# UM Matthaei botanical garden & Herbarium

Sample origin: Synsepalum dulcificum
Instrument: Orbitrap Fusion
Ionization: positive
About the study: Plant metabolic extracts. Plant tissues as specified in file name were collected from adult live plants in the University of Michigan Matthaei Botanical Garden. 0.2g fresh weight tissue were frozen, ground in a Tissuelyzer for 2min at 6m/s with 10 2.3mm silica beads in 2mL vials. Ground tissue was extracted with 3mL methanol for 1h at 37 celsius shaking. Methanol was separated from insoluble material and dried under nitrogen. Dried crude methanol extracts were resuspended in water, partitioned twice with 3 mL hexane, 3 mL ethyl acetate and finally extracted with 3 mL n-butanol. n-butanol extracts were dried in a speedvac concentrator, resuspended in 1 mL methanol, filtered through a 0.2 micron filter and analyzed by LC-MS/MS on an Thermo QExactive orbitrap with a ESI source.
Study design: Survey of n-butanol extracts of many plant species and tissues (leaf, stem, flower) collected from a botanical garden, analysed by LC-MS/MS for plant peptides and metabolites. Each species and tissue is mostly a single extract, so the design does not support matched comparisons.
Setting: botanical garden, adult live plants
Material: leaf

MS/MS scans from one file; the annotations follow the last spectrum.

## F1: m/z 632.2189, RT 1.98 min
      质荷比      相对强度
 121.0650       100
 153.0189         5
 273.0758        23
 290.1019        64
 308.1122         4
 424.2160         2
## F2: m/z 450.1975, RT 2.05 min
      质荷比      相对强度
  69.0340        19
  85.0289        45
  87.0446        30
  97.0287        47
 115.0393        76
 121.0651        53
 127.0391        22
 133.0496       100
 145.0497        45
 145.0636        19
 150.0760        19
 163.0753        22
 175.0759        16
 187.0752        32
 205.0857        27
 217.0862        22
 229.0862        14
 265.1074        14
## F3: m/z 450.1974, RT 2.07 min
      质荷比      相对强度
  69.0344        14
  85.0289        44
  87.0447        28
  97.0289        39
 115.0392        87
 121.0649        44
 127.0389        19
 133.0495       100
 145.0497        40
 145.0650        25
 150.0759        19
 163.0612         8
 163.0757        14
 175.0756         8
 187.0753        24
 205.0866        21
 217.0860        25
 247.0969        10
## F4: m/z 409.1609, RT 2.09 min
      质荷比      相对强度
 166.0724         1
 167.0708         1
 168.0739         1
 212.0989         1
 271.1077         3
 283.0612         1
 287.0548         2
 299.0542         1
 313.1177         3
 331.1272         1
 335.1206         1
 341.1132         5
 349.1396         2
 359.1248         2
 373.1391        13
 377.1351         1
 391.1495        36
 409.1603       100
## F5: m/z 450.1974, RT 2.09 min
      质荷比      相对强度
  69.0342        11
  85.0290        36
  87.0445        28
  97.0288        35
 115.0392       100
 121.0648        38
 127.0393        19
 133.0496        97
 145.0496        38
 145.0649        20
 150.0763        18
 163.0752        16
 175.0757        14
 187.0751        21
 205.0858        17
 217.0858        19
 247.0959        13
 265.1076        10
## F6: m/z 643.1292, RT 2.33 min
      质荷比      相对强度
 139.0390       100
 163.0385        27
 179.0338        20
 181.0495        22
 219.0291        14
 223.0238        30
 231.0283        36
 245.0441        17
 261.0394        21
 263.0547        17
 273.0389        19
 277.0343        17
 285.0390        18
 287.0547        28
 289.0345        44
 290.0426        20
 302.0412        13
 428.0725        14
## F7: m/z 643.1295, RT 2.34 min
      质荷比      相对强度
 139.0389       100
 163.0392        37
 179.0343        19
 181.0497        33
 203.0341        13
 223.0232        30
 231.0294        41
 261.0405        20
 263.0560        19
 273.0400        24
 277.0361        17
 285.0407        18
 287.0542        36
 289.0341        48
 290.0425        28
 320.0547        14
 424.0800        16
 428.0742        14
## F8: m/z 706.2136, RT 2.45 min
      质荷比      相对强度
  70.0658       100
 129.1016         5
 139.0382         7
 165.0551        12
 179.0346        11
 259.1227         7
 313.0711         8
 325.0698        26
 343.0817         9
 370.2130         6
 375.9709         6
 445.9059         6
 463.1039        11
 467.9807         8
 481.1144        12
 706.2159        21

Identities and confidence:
F1 (632.2189): Ion formula probably C27H38NO16+.
Peak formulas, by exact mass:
- 121.0650 C8H9O+
- 153.0189 C7H5O4+
- 273.0758 C15H13O5+
- 290.1019 C15H16NO5+
- 308.1122 C15H18NO6+
F2 (450.1975): [M+NH4]+ of C19H28O11: osmanthuside H, OCC1(O)COC(OCC2OC(OCCc3ccc(O)cc3)C(O)C(O)C2O)C1O, or an isomer much like it.
Peak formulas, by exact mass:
- 69.0340 C4H5O+
- 85.0289 C4H5O2+
- 87.0446 C4H7O2+
- 97.0287 C5H5O2+
- 115.0393 C5H7O3+
- 121.0651 C8H9O+
- 127.0391 C6H7O3+
- 133.0496 C5H9O4+
- 145.0497 C6H9O4+
- 150.0760 C5H12NO4+
- 163.0753 C10H11O2+
- 175.0759 C11H11O2+
- 187.0752 C12H11O2+
- 205.0857 C12H13O3+
- 217.0862 C13H13O3+
- 229.0862 C14H13O3+
F3 (450.1974): [M+NH4]+ of C19H28O11: osmanthuside H, OCC1(O)COC(OCC2OC(OCCc3ccc(O)cc3)C(O)C(O)C2O)C1O, or an isomer much like it.
Peak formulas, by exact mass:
- 69.0344 C4H5O+
- 85.0289 C4H5O2+
- 87.0447 C4H7O2+
- 97.0289 C5H5O2+
- 115.0392 C5H7O3+
- 121.0649 C8H9O+
- 127.0389 C6H7O3+
- 133.0495 C5H9O4+
- 145.0497 C6H9O4+
- 145.0650 C10H9O+
- 150.0759 C5H12NO4+
- 163.0612 C6H11O5+
- 163.0757 C10H11O2+
- 175.0756 C11H11O2+
- 187.0753 C12H11O2+
- 205.0866 C12H13O3+
- 217.0860 C13H13O3+
- 247.0969 C14H15O4+
F4 (409.1609): Level 4: C19H24N2O8 | [M+H]+.
Peak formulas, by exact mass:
- 271.1077 C15H15N2O3+
- 313.1177 C17H17N2O4+
- 341.1132 C18H17N2O5+
- 349.1396 C17H21N2O6+
- 359.1248 C18H19N2O6+
- 373.1391 C19H21N2O6+
- 391.1495 C19H23N2O7+
- 409.1603 C19H25N2O8+ (precursor)
F5 (450.1974): [M+NH4]+ of C19H28O11: osmanthuside H, OCC1(O)COC(OCC2OC(OCCc3ccc(O)cc3)C(O)C(O)C2O)C1O, or an isomer much like it. Confidence 0.92.
Peak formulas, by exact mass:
- 69.0342 C4H5O+
- 85.0290 C4H5O2+
- 87.0445 C4H7O2+
- 97.0288 C5H5O2+
- 115.0392 C5H7O3+
- 121.0648 C8H9O+
- 127.0393 C6H7O3+
- 133.0496 C5H9O4+
- 145.0496 C6H9O4+
- 145.0649 C10H9O+
- 150.0763 C5H12NO4+
- 163.0752 C10H11O2+
- 175.0757 C11H11O2+
- 187.0751 C12H11O2+
- 205.0858 C12H13O3+
- 217.0858 C13H13O3+
- 247.0959 C14H15O4+
F6 (643.1292): Likely formula C30H26O16 ([M+H]+, ion C30H27O16+).
Peak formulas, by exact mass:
- 139.0390 C7H7O3+
- 163.0385 C9H7O3+
- 179.0338 C9H7O4+
- 181.0495 C9H9O4+
- 219.0291 C11H7O5+
- 223.0238 C10H7O6+
- 231.0283 C12H7O5+
- 245.0441 C13H9O5+
- 261.0394 C13H9O6+
- 263.0547 C13H11O6+
- 273.0389 C14H9O6+
- 277.0343 C13H9O7+
- 285.0390 C15H9O6+
- 287.0547 C15H11O6+
- 289.0345 C14H9O7+
- 290.0426 C14H10O7+•
F7 (643.1295): Likely formula C30H26O16 ([M+H]+, ion C30H27O16+). Confidence 0.93.
Peak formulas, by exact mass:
- 139.0389 C7H7O3+
- 163.0392 C9H7O3+
- 179.0343 C9H7O4+
- 181.0497 C9H9O4+
- 203.0341 C11H7O4+
- 223.0232 C10H7O6+
- 231.0294 C12H7O5+
- 261.0405 C13H9O6+
- 263.0560 C13H11O6+
- 273.0400 C14H9O6+
- 285.0407 C15H9O6+
- 289.0341 C14H9O7+
- 290.0425 C14H10O7+•
- 424.0800 C22H16O9+•
- 428.0742 C21H16O10+•
F8 (706.2136): Not annotated.
